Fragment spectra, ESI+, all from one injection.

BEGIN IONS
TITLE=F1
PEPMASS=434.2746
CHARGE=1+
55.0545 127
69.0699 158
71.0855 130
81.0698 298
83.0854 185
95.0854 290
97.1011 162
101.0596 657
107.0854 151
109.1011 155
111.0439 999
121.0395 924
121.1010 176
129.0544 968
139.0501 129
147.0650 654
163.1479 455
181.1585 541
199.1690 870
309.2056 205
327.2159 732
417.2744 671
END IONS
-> Ion C21H40NO8+, likely [M+NH4]+ of C21H36O8; structure open. Estimated probability 0.97. tR 6.0 min.
Peaks:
55.0545: C4H7+
69.0699: C5H9+
71.0855: C5H11+
81.0698: C6H9+
83.0854: C6H11+
95.0854: C7H11+
97.1011: C7H13+
101.0596: C5H9O2+
107.0854: C8H11+
109.1011: C8H13+
111.0439: C6H7O2+
121.1010: C9H13+
129.0544: C6H9O3+
147.0650: C6H11O4+
163.1479: C12H19+
181.1585: C12H21O+
199.1690: C12H23O2+
309.2056: C18H29O4+ loss of C3H11NO4
327.2159: C18H31O5+ loss of C3H9NO3

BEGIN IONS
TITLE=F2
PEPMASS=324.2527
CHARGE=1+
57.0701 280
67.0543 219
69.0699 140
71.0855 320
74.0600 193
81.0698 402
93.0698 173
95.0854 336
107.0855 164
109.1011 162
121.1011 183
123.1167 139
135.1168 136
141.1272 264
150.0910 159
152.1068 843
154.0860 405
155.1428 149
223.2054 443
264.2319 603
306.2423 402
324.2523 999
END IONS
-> The ion is C19H34NO3+. Estimated probability 0.97. tR 6.0 min.
Peaks:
57.0701: C4H9+
67.0543: C5H7+
69.0699: C5H9+
71.0855: C5H11+
74.0600: C3H8NO+
81.0698: C6H9+
93.0698: C7H9+
95.0854: C7H11+
107.0855: C8H11+
109.1011: C8H13+
121.1011: C9H13+
123.1167: C9H15+
135.1168: C10H15+ loss of C9H19NO3
141.1272: C9H17O+ loss of C10H17NO2
150.0910: C9H12NO+ loss of C10H22O2
152.1068: C9H14NO+ loss of C10H20O2
154.0860: C8H12NO2+ loss of C11H22O
155.1428: C10H19O+ loss of C9H15NO2
223.2054: C15H27O+ loss of C4H7NO2
264.2319: C17H30NO+ loss of C2H4O2
306.2423: C19H32NO2+ loss of H2O
324.2523: C19H34NO3+ (precursor)

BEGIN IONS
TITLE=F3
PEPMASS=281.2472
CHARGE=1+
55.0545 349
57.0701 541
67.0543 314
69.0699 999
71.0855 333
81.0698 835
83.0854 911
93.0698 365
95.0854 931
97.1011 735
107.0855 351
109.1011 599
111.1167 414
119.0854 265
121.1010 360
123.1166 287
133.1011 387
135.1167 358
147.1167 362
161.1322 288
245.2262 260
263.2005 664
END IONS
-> The ion is C18H33O2+. Class: Fatty Acyls. Estimated probability 1.00. tR 6.1 min.
Peaks:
55.0545: C4H7+
57.0701: C4H9+
67.0543: C5H7+
69.0699: C5H9+
71.0855: C5H11+
81.0698: C6H9+
83.0854: C6H11+ loss of C12H22O2
93.0698: C7H9+ loss of C11H24O2
95.0854: C7H11+ loss of C11H22O2
97.1011: C7H13+ loss of C11H20O2
107.0855: C8H11+ loss of C10H22O2
109.1011: C8H13+ loss of C10H20O2
111.1167: C8H15+ loss of C10H18O2
119.0854: C9H11+ loss of C9H22O2
121.1010: C9H13+ loss of C9H20O2
123.1166: C9H15+ loss of C9H18O2
133.1011: C10H13+ loss of C8H20O2
135.1167: C10H15+ loss of C8H18O2
147.1167: C11H15+ loss of C7H18O2
245.2262: C18H29+ loss of 2 H2O

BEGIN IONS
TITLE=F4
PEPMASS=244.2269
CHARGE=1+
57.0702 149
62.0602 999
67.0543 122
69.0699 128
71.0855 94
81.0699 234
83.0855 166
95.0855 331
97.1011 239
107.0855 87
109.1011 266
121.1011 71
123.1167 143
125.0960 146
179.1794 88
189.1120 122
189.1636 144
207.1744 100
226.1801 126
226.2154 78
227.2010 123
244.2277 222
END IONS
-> N-acylethanolamine; NAE 12:0; C14H29NO2; [M+H]+. Branching and the place of the chain on the backbone are not determined. tR 6.1 min.
Peaks:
57.0702: C4H9+ loss of C10H21NO2
62.0602: C2H8NO+ loss of C12H22O
67.0543: C5H7+ loss of C9H23NO2
69.0699: C5H9+ loss of C9H21NO2
71.0855: C5H11+ loss of C9H19NO2
81.0699: C6H9+ loss of C8H21NO2
83.0855: C6H11+ loss of C8H19NO2
95.0855: C7H11+ loss of C7H19NO2
97.1011: C7H13+ loss of C7H17NO2
107.0855: C8H11+ loss of C6H19NO2
109.1011: C8H13+ loss of C6H17NO2
121.1011: C9H13+ loss of C5H17NO2
123.1167: C9H15+ loss of C5H15NO2
125.0960: C8H13O+ loss of C6H17NO
179.1794: C13H23+ loss of CH7NO2
226.2154: C14H28NO+ loss of H2O
227.2010: C14H27O2+ loss of NH3
244.2277: C14H30NO2+ (precursor)

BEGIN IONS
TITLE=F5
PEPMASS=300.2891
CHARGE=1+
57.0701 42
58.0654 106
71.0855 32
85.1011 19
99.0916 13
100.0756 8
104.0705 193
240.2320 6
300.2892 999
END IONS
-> The ion is C18H38NO2+. Estimated probability 1.00. tR 6.1 min.
Possible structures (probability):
laurcetium, CCCCCCCCCCCC[N+](C)(C)CC(=O)OCC as [M]+: 0.06
carboxymethyl-dimethyl-tetradecylazanium, CCCCCCCCCCCCCC[N+](C)(C)CC(=O)O as [M+H]+: 0.04
none of these: 0.90
Peaks:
57.0701: C4H9+
58.0654: C3H8N+
71.0855: C5H11+
85.1011: C6H13+
104.0705: C4H10NO2+ loss of C14H28
300.2892: C18H38NO2+ (precursor)

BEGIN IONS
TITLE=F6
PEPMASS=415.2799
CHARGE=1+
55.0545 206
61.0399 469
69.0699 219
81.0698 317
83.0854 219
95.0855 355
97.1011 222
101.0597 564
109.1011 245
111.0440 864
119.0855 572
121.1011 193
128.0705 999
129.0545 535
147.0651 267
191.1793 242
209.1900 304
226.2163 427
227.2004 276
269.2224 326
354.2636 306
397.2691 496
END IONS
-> Formula C21H38N2O6 ([M+H]+), rings plus double bonds: 4. No structure assigned. tR 6.1 min.
Peaks:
55.0545: C4H7+
69.0699: C5H9+
81.0698: C6H9+
83.0854: C6H11+
95.0855: C7H11+
97.1011: C7H13+
101.0597: C5H9O2+
109.1011: C8H13+
111.0440: C6H7O2+
119.0855: C9H11+
121.1011: C9H13+
128.0705: C6H10NO2+
129.0545: C6H9O3+
147.0651: C6H11O4+
191.1793: C14H23+
209.1900: C14H25O+
226.2163: C14H28NO+ loss of C7H11NO5
227.2004: C14H27O2+ loss of C7H12N2O4
269.2224: C15H29N2O2+ loss of C6H10O4
354.2636: C20H36NO4+ loss of CH3NO2
397.2691: C21H37N2O5+ loss of H2O

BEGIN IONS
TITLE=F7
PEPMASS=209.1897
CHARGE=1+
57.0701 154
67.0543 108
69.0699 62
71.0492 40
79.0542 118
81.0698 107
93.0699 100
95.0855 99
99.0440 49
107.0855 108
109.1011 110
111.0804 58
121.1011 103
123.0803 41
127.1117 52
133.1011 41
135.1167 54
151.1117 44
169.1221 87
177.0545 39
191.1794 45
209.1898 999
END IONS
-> The ion is C14H25O+. Estimated probability 1.00. Co-elutes with F6, which gives this ion as a fragment: possibly formed in the source. tR 6.1 min.
Peaks:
57.0701: C4H9+ loss of C10H16O
67.0543: C5H7+ loss of C9H18O
69.0699: C5H9+ loss of C9H16O
71.0492: C4H7O+ loss of C10H18
79.0542: C6H7+ loss of C8H18O
81.0698: C6H9+ loss of C8H16O
93.0699: C7H9+ loss of C7H16O
95.0855: C7H11+ loss of C7H14O
107.0855: C8H11+ loss of C6H14O
109.1011: C8H13+ loss of C6H12O
111.0804: C7H11O+ loss of C7H14
121.1011: C9H13+ loss of C5H12O
123.0803: C8H11O+ loss of C6H14
127.1117: C8H15O+ loss of C6H10
135.1167: C10H15+ loss of C4H10O
151.1117: C10H15O+ loss of C4H10
191.1794: C14H23+ loss of H2O
209.1898: C14H25O+ (precursor)

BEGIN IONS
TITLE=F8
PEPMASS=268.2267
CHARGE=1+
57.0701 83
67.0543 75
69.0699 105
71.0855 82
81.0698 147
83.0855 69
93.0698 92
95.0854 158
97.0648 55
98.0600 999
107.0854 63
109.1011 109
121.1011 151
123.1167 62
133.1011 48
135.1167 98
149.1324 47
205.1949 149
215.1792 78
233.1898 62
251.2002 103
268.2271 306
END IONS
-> The ion is C16H30NO2+. Estimated probability 0.95. tR 6.1 min.
Peaks:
57.0701: C4H9+
67.0543: C5H7+
69.0699: C5H9+ loss of C11H21NO2
71.0855: C5H11+ loss of C11H19NO2
81.0698: C6H9+ loss of C10H21NO2
83.0855: C6H11+ loss of C10H19NO2
93.0698: C7H9+ loss of C9H21NO2
95.0854: C7H11+ loss of C9H19NO2
97.0648: C6H9O+ loss of C10H21NO
98.0600: C5H8NO+ loss of C11H22O
107.0854: C8H11+ loss of C8H19NO2
109.1011: C8H13+ loss of C8H17NO2
121.1011: C9H13+ loss of C7H17NO2
123.1167: C9H15+ loss of C7H15NO2
133.1011: C10H13+ loss of C6H17NO2
135.1167: C10H15+ loss of C6H15NO2
149.1324: C11H17+ loss of C5H13NO2
205.1949: C15H25+ loss of CH5NO2
215.1792: C16H23+ loss of 2 H2O + NH3
233.1898: C16H25O+ loss of H2O + NH3
251.2002: C16H27O2+ loss of NH3
268.2271: C16H30NO2+ (precursor)

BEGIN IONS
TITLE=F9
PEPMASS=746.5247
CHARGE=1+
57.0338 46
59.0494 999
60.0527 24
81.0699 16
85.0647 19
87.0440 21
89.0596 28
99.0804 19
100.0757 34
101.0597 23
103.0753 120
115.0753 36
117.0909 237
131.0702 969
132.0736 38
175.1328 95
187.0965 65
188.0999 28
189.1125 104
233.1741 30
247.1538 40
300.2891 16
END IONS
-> Ion C36H76NO14+, likely [M+NH4]+ of C36H72O14; structure open. Class: Organooxygen compounds. Estimated probability 0.93. tR 6.1 min.
Possible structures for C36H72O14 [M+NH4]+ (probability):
CC(O)COC(C)COC(C)COC(C)COC(C)COC(C)COC(C)COC(C)COC(C)COC(C)COC(C)COCCC(=O)O: 0.16
none of these: 0.84
Peaks:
57.0338: C3H5O+
59.0494: C3H7O+
103.0753: C5H11O2+
117.0909: C6H13O2+
131.0702: C6H11O3+
175.1328: C9H19O3+
187.0965: C9H15O4+
189.1125: C9H17O4+
247.1538: C12H23O5+

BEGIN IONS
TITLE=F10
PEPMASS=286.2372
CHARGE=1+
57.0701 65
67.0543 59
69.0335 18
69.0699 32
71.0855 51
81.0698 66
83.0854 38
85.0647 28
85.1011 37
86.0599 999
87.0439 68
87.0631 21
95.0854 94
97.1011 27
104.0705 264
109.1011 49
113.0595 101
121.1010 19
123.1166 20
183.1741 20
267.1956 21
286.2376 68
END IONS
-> The ion is C16H32NO3+. Class: Carboxylic acids and derivatives. Estimated probability 1.00. tR 6.1 min.
Peaks:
57.0701: C4H9+
67.0543: C5H7+
71.0855: C5H11+
81.0698: C6H9+
86.0599: C4H8NO+
87.0439: C4H7O2+ loss of C12H25NO
95.0854: C7H11+ loss of C9H21NO3
104.0705: C4H10NO2+ loss of C12H22O
109.1011: C8H13+ loss of C8H19NO3
113.0595: C6H9O2+ loss of C10H23NO
286.2376: C16H32NO3+ (precursor)

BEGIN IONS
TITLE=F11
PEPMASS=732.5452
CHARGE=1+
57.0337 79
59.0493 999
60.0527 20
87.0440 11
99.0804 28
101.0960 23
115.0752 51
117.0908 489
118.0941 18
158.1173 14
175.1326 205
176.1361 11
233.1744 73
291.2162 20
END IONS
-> Best structure, with high confidence: PPG (12), CC(O)COC(C)COC(C)COC(C)COC(C)COC(C)COC(C)COC(C)COC(C)COC(C)COC(C)COC(C)CO (C36H74O13, [M+NH4]+). Class: Organooxygen compounds. Estimated probability 0.95. tR 6.1 min.
Possible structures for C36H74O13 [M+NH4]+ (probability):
PPG (12), CC(O)COC(C)COC(C)COC(C)COC(C)COC(C)COC(C)COC(C)COC(C)COC(C)COC(C)COC(C)CO: 0.95
none of these: 0.05
Peaks:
57.0337: C3H5O+
59.0493: C3H7O+
115.0752: C6H11O2+
117.0908: C6H13O2+
175.1326: C9H19O3+
233.1744: C12H25O4+

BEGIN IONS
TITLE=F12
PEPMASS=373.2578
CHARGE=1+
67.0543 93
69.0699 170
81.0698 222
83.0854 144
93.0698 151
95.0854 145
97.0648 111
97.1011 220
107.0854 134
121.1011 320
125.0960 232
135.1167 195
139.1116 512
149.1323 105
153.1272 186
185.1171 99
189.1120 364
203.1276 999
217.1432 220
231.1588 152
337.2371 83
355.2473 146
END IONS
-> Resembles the [M+H]+ spectrum of FA 14:1 (m/z 227.2006); the precursor differs by +C6H10O4. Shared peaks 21, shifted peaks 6. Likely C20H36O6, observed as [M+H]+. Treat the relationship as a lead only. tR 6.1 min.
Peaks:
67.0543: C5H7+
69.0699: C5H9+
81.0698: C6H9+
83.0854: C6H11+
93.0698: C7H9+
95.0854: C7H11+
97.0648: C6H9O+
97.1011: C7H13+
107.0854: C8H11+
121.1011: C9H13+
125.0960: C8H13O+
135.1167: C10H15+
139.1116: C9H15O+
149.1323: C11H17+
153.1272: C10H17O+
203.1276: C10H19O4+ loss of C10H18O2
217.1432: C11H21O4+ loss of C9H16O2
231.1588: C12H23O4+ loss of C8H14O2
337.2371: C20H33O4+ loss of 2 H2O
355.2473: C20H35O5+ loss of H2O

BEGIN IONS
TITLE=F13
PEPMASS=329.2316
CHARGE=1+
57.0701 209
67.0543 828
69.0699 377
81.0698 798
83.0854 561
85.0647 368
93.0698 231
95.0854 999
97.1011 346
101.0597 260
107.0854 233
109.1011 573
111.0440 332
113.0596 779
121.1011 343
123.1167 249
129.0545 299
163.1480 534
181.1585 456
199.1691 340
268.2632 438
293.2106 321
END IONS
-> The ion is C18H33O5+. Estimated probability 0.98. tR 6.1 min.
Peaks:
57.0701: C4H9+
67.0543: C5H7+
69.0699: C5H9+
81.0698: C6H9+
83.0854: C6H11+
85.0647: C5H9O+
93.0698: C7H9+
95.0854: C7H11+
97.1011: C7H13+
101.0597: C5H9O2+
107.0854: C8H11+
109.1011: C8H13+
111.0440: C6H7O2+
113.0596: C6H9O2+
121.1011: C9H13+
123.1167: C9H15+
129.0545: C6H9O3+
163.1480: C12H19+ loss of C6H14O5
181.1585: C12H21O+ loss of C6H12O4
199.1691: C12H23O2+ loss of C6H10O3
293.2106: C18H29O3+ loss of 2 H2O

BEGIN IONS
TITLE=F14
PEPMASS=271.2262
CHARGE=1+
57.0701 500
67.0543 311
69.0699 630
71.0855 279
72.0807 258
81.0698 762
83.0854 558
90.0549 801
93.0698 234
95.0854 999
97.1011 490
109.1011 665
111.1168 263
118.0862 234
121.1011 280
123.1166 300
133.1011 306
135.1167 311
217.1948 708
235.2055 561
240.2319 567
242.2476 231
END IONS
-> The ion is C16H31O3+. Estimated probability 0.95. tR 6.1 min.
Peaks:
57.0701: C4H9+
67.0543: C5H7+
69.0699: C5H9+
71.0855: C5H11+
81.0698: C6H9+ loss of C10H22O3
83.0854: C6H11+ loss of C10H20O3
93.0698: C7H9+ loss of C9H22O3
95.0854: C7H11+ loss of C9H20O3
97.1011: C7H13+ loss of C9H18O3
109.1011: C8H13+ loss of C8H18O3
111.1168: C8H15+ loss of C8H16O3
121.1011: C9H13+ loss of C7H18O3
123.1166: C9H15+ loss of C7H16O3
133.1011: C10H13+ loss of C6H18O3
135.1167: C10H15+ loss of C6H16O3
217.1948: C16H25+ loss of 3 H2O
235.2055: C16H27O+ loss of 2 H2O

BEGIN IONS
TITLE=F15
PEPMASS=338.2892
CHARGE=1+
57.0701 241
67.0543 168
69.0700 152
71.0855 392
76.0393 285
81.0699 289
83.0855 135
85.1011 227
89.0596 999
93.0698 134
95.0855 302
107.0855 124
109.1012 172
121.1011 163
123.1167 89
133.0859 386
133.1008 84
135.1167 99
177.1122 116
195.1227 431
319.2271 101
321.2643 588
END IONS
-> The ion is C17H40NO5+. Class: Organooxygen compounds. Estimated probability 0.99. tR 6.1 min.
Peaks:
57.0701: C4H9+
67.0543: C5H7+
69.0700: C5H9+
71.0855: C5H11+
81.0699: C6H9+
83.0855: C6H11+
85.1011: C6H13+
93.0698: C7H9+
95.0855: C7H11+
107.0855: C8H11+
109.1012: C8H13+
121.1011: C9H13+
123.1167: C9H15+
133.1008: C10H13+
135.1167: C10H15+
195.1227: C8H19O5+ loss of C9H21N
321.2643: C17H37O5+ loss of NH3

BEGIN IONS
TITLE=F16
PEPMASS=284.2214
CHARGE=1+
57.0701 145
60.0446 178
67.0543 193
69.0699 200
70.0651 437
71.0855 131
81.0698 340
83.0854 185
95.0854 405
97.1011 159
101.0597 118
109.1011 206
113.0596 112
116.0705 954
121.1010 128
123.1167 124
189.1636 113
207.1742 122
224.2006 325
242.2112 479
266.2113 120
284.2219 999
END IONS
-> The ion is C16H30NO3+. Estimated probability 0.99. tR 6.1 min.
Peaks:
57.0701: C4H9+
60.0446: C2H6NO+
67.0543: C5H7+
69.0699: C5H9+
70.0651: C4H8N+
71.0855: C5H11+
81.0698: C6H9+
83.0854: C6H11+
95.0854: C7H11+ loss of C9H19NO3
97.1011: C7H13+ loss of C9H17NO3
101.0597: C5H9O2+ loss of C11H21NO
109.1011: C8H13+ loss of C8H17NO3
113.0596: C6H9O2+ loss of C10H21NO
116.0705: C5H10NO2+ loss of C11H20O
121.1010: C9H13+ loss of C7H17NO3
123.1167: C9H15+ loss of C7H15NO3
189.1636: C14H21+ loss of C2H9NO3
207.1742: C14H23O+ loss of C2H7NO2
224.2006: C14H26NO+ loss of C2H4O2
242.2112: C14H28NO2+ loss of C2H2O
266.2113: C16H28NO2+ loss of H2O
284.2219: C16H30NO3+ (precursor)

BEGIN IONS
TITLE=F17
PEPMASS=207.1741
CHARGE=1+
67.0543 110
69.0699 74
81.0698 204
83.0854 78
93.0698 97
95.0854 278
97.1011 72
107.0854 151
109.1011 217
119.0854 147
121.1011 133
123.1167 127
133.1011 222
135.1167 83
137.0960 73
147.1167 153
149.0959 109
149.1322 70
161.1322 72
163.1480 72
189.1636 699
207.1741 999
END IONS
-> The ion is C14H23O+. Estimated probability 1.00. tR 6.1 min.
Peaks:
67.0543: C5H7+ loss of C9H16O
69.0699: C5H9+ loss of C9H14O
81.0698: C6H9+ loss of C8H14O
83.0854: C6H11+ loss of C8H12O
93.0698: C7H9+ loss of C7H14O
95.0854: C7H11+ loss of C7H12O
97.1011: C7H13+ loss of C7H10O
107.0854: C8H11+ loss of C6H12O
109.1011: C8H13+ loss of C6H10O
119.0854: C9H11+ loss of C5H12O
121.1011: C9H13+ loss of C5H10O
123.1167: C9H15+ loss of C5H8O
133.1011: C10H13+ loss of C4H10O
135.1167: C10H15+ loss of C4H8O
137.0960: C9H13O+ loss of C5H10
147.1167: C11H15+ loss of C3H8O
149.0959: C10H13O+ loss of C4H10
149.1322: C11H17+ loss of C3H6O
161.1322: C12H17+ loss of C2H6O
163.1480: C12H19+ loss of C2H4O
189.1636: C14H21+ loss of H2O
207.1741: C14H23O+ (precursor)

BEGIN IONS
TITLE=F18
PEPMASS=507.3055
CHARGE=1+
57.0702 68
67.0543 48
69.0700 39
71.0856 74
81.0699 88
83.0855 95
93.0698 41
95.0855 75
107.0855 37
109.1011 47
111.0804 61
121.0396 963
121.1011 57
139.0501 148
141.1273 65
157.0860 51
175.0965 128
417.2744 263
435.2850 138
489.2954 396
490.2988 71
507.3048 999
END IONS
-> Tentative composition C27H43N2O7+. Estimated probability 0.85. tR 6.1 min.
Peaks:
57.0702: C4H9+
67.0543: C5H7+
69.0700: C5H9+
71.0856: C5H11+
81.0699: C6H9+
83.0855: C6H11+
93.0698: C7H9+
95.0855: C7H11+
109.1011: C8H13+
111.0804: C7H11O+
121.0396: C6H5N2O+
121.1011: C9H13+
139.0501: C6H7N2O2+
141.1273: C9H17O+
157.0860: C8H13O3+
175.0965: C8H15O4+
417.2744: C24H37N2O4+ loss of C3H6O3
435.2850: C24H39N2O5+ loss of C3H4O2
489.2954: C27H41N2O6+ loss of H2O
507.3048: C27H43N2O7+ (precursor)

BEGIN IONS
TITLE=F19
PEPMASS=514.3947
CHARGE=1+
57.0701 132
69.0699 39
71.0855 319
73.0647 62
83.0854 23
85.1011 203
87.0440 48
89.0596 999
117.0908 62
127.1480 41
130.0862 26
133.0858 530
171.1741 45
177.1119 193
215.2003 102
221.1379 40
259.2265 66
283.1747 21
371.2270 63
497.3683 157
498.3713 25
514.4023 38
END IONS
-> Ion C25H56NO9+, likely [M+NH4]+ of C25H52O9; structure open. Class: Organooxygen compounds. Estimated probability 0.95. tR 6.1 min.
Possible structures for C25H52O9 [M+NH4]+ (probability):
CCCCCCCCCOCCOCCOCCOCCOCCOCCOCCOCCO: 0.46
CC(C)CCCCCCOCCOCCOCCOCCOCCOCCOCCOCCO (in silico): 0.03
none of these: 0.51
Peaks:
57.0701: C4H9+
71.0855: C5H11+
73.0647: C4H9O+
85.1011: C6H13+
87.0440: C4H7O2+
89.0596: C4H9O2+
117.0908: C6H13O2+
127.1480: C9H19+
133.0858: C6H13O3+
171.1741: C11H23O+
177.1119: C8H17O4+
215.2003: C13H27O2+
221.1379: C10H21O5+
259.2265: C15H31O3+
371.2270: C16H35O9+ loss of C9H21N
497.3683: C25H53O9+ loss of NH3

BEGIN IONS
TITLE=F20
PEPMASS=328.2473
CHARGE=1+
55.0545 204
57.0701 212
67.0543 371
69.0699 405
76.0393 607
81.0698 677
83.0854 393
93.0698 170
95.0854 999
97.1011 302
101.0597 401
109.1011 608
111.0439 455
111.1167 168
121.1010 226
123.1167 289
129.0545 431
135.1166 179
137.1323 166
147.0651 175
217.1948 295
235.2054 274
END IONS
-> The ion is C18H34NO4+. Estimated probability 1.00. tR 6.2 min.
Peaks:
55.0545: C4H7+
57.0701: C4H9+
67.0543: C5H7+
69.0699: C5H9+
81.0698: C6H9+
83.0854: C6H11+
93.0698: C7H9+
95.0854: C7H11+
97.1011: C7H13+
101.0597: C5H9O2+
109.1011: C8H13+
111.0439: C6H7O2+
111.1167: C8H15+
121.1010: C9H13+
123.1167: C9H15+
129.0545: C6H9O3+ loss of C12H25NO
135.1166: C10H15+ loss of C8H19NO4
137.1323: C10H17+ loss of C8H17NO4
147.0651: C6H11O4+ loss of C12H23N
217.1948: C16H25+ loss of C2H9NO4
235.2054: C16H27O+ loss of C2H7NO3

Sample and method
Source given for the study: built environment
Instrument: Q Exactive
Method: C18 positive ESI Q Exactive Plus
Extract: 50% ethanol
Setting: research building
Material: metal surface swab
Surface location: door_handle_lab
Dataset: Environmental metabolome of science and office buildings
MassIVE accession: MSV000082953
